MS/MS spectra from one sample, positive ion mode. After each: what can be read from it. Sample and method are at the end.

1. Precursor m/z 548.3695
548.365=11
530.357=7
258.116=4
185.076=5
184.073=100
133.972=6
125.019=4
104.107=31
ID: Lipid: LPC 20:2 (C28H54NO7P, [M+H]+). tR 7.1 min.
Peaks:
104.107 = C5H14NO+
530.357 = C28H53NO6P+ loss of H2O
548.365 = C28H55NO7P+ precursor

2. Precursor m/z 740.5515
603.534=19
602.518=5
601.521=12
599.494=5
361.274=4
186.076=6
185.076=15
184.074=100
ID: Ion C42H79NO7P+, likely [M+H]+ of C42H78NO7P; structure open. Likely class: Glycerophospholipids. (p = 0.94). tR 9.8 min.
Peaks:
361.274 = C23H37O3+
601.521 = C39H69O4+
603.534 = C39H71O4+

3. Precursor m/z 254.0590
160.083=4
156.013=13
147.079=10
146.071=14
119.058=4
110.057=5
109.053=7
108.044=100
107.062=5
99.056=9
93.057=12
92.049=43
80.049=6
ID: Ion C10H12N3O3S+, likely [M+H]+ of C10H11N3O3S; structure open. (p = 0.97). tR 3.7 min.
Peaks:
80.049 = C5H6N+
92.049 = C6H6N+
99.056 = C4H7N2O+
108.044 = C6H6NO+
146.071 = C8H8N3+
156.013 = C6H6NO2S+ loss of C4H6N2O

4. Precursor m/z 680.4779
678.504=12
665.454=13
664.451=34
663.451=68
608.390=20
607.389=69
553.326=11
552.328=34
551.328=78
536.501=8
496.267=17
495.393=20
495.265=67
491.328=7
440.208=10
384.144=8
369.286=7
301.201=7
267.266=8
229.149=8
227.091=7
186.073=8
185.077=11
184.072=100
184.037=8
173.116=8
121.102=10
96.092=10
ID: The ion is C42H67NO4P+. (p = 0.91). tR 8.9 min.
Peaks:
121.102 = C9H13+
267.266 = C18H35O+
491.328 = C29H48O4P+
495.265 = C30H40O4P+
551.328 = C34H48O4P+
607.389 = C38H56O4P+ loss of C4H11N
663.451 = C42H64O4P+ loss of NH3
664.451 = C41H63NO4P+ loss of CH4

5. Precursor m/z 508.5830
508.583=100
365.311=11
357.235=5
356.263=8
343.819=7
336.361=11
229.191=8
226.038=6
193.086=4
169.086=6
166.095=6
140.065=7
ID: Unassigned. tR 8.8 min.

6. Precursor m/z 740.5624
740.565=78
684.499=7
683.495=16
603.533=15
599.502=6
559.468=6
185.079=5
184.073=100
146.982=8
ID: Unassigned. tR 10.5 min.

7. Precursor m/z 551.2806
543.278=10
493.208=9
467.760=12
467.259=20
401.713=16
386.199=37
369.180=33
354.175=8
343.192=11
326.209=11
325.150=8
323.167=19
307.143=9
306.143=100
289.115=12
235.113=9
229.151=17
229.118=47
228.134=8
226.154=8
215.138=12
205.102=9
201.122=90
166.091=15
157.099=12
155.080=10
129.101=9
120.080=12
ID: Ion C25H39N6O8+, likely [M+H]+ of C25H38N6O8; structure open. (p = 0.93). tR 3.6 min.
Peaks:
120.080 = C8H10N+
155.080 = C7H11N2O2+
201.122 = C9H17N2O3+
215.138 = C10H19N2O3+
226.154 = C11H20N3O2+
228.134 = C10H18N3O3+
289.115 = C10H17N4O6+
325.150 = C14H21N4O5+
354.175 = C15H24N5O5+
369.180 = C21H25N2O4+
467.259 = C21H35N6O6+ loss of C4H4O2

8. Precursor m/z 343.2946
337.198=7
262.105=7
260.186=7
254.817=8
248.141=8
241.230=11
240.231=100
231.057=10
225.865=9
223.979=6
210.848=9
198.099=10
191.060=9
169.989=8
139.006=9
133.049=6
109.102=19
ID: The ion is C19H39N2O3+. (p = 0.94). tR 5.4 min.
Peaks:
109.102 = C8H13+
240.231 = C15H30NO+

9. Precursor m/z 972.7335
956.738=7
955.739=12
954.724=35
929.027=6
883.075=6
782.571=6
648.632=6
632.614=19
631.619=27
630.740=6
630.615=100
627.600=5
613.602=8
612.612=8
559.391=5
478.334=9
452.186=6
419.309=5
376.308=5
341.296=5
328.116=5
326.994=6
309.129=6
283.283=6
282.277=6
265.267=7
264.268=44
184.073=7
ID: Ion C54H102NO13+, likely [M+H]+ of C54H101NO13; structure open. Likely class: Sphingolipids. (p = 0.97). tR 8.2 min.
Peaks:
264.268 = C18H34N+
282.277 = C18H36NO+
309.129 = C23H17O+
328.116 = C18H18NO5+
376.308 = C20H42NO5+
612.612 = C42H78NO+
630.615 = C42H80NO2+
648.632 = C42H82NO3+
782.571 = C44H80NO10+
954.724 = C54H100NO12+ loss of H2O

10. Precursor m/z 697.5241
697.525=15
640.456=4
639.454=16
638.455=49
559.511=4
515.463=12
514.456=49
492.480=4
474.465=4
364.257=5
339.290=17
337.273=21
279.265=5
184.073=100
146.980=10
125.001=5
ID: The ion is C37H75N2NaO6P+. (p = 0.92). tR 13.2 min.
Peaks:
638.455 = C34H66NNaO6P+ loss of C3H9N
697.525 = C37H75N2NaO6P+ precursor

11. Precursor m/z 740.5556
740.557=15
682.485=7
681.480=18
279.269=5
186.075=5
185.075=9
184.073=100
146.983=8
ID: The ion is C40H80NNaO7P+. (p = 0.93). tR 9.0 min.
Peaks:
146.983 = C4H4O4P+
279.269 = C19H35O+
681.480 = C37H71NaO7P+ loss of C3H9N
740.557 = C40H80NNaO7P+ precursor

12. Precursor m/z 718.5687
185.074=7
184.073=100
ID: Ion C40H81NO7P+, likely [M+H]+ of C40H80NO7P; structure open. Likely class: Glycerophospholipids. (p = 0.94). tR 10.9 min.

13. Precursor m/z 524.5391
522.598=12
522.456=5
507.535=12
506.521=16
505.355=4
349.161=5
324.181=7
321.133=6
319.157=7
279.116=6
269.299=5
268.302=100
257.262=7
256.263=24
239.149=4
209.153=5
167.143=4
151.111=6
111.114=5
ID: Ion C34H70NO2+, likely [M+H]+ of C34H69NO2; structure open. (p = 0.94). tR 11.4 min.
Peaks:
151.111 = C10H15O+
167.143 = C11H19O+
256.263 = C16H34NO+
268.302 = C18H38N+
Ranked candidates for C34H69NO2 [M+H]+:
N-[(2S,3R)-3-hydroxyoctadecan-2-yl]hexadecanamide, CCCCCCCCCCCCCCCC(=O)NC(C)C(O)CCCCCCCCCCCCCCC: 0.11
other: 0.89

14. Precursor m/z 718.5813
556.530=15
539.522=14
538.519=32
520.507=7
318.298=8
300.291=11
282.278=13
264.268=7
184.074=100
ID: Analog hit: HexCer 36:0;O4 | [M+H]+ | delta -44.0262 | -C2H4O. Formula C40H79NO9, [M+H]+. The scaffold is a hypothesis. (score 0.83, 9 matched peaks). tR 10.4 min.
Peaks:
282.278 = C18H36NO+
300.291 = C18H38NO2+
318.298 = C18H40NO3+
520.507 = C34H66NO2+
538.519 = C34H68NO3+

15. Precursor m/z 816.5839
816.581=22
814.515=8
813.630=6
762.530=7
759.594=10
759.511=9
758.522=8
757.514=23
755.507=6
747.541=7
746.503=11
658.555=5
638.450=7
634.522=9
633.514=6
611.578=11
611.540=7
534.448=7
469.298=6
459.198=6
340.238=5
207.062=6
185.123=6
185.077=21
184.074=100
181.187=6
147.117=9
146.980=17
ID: The ion is C46H84NNaO7P+. This ion alone may not settle the call. (p = 0.95). tR 11.0 min.
Peaks:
147.117 = C11H15+
207.062 = C9H12NaO4+
746.503 = C41H74NNaO7P+ loss of C5H10
757.514 = C43H75NaO7P+ loss of C3H9N
816.581 = C46H84NNaO7P+ precursor

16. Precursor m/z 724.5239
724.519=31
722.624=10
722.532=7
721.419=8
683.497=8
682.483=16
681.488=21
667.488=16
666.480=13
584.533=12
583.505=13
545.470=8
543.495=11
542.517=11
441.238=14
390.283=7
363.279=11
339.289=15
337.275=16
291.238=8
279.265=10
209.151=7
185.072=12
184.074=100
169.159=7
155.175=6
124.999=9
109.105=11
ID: The ion is C39H76NNaO7P+. This ion alone may not settle the call. (p = 0.94). tR 11.8 min.
Peaks:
169.159 = C11H21O+
209.151 = C11H22NaO2+
279.265 = C17H36NaO+
337.275 = C21H37O3+
441.238 = C21H39NaO6P+
542.517 = C33H68NO4+
583.505 = C37H68NaO3+
681.488 = C37H71NaO7P+ loss of C2H5N
682.483 = C36H70NNaO7P+ loss of C3H6
724.519 = C39H76NNaO7P+ precursor

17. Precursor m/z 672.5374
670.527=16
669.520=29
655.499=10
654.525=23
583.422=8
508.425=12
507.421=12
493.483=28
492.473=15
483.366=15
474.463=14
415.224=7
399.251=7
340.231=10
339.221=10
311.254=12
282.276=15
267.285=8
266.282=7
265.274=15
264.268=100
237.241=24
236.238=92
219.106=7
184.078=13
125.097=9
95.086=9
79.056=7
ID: Lipid: HexCer 32:1;O2 (C38H73NO8, [M+H]+). tR 10.1 min.
Peaks:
79.056 = C6H7+
95.086 = C7H11+
125.097 = C8H13O+
236.238 = C16H30N+
264.268 = C18H34N+
266.282 = C18H36N+
282.276 = C18H36NO+
340.231 = C15H34NO7+
474.463 = C32H60NO+
483.366 = C28H51O6+
492.473 = C32H62NO2+
507.421 = C28H59O7+
654.525 = C38H72NO7+ loss of H2O

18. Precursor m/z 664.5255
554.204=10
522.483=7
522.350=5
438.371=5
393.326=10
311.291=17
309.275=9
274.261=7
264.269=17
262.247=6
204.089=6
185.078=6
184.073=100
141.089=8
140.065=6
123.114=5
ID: Level 3: PC O-28:0 | C36H74NO7P | [M+H]+. tR 9.7 min.
Peaks:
264.269 = C18H34N+
311.291 = C20H39O2+
438.371 = C23H53NO4P+
522.350 = C26H53NO7P+

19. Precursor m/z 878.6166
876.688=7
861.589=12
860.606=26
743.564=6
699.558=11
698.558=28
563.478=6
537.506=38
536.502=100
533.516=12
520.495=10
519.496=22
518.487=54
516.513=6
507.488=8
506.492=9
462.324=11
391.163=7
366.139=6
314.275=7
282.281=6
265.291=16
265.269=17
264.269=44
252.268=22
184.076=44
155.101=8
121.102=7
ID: Formula C46H87NO14 ([M+H]+), rings plus double bonds: 4. No structure assigned. tR 10.2 min.
Peaks:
121.102 = C9H13+
252.268 = C17H34N+
264.269 = C18H34N+
265.291 = C19H37+
366.139 = C14H24NO10+
462.324 = C27H44NO5+
506.492 = C33H64NO2+
516.513 = C35H66NO+
536.502 = C34H66NO3+
698.558 = C40H76NO8+
699.558 = C44H75O6+
743.564 = C42H79O10+
860.606 = C46H86NO13+ loss of H2O
861.589 = C46H85O14+ loss of NH3

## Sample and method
Source: Homo sapiens
MS platform: maXis
Preparation in this study: Sputum extracted with ethyl acetate then methanol, diluted in methanol with ampicillin internal standard; Bruker maXis Impact II LC-MS/MS, Kinetex C18 UPLC column, 14 min water-acetonitrile gradient.
Method: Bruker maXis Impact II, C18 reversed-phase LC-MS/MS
Clinical group: cystic fibrosis
Extract: ethyl acetate and methanol
Material: sputum
Data set: Longitudinal CF Sputum Samples
Keywords: Cystic Fibrosis
MassIVE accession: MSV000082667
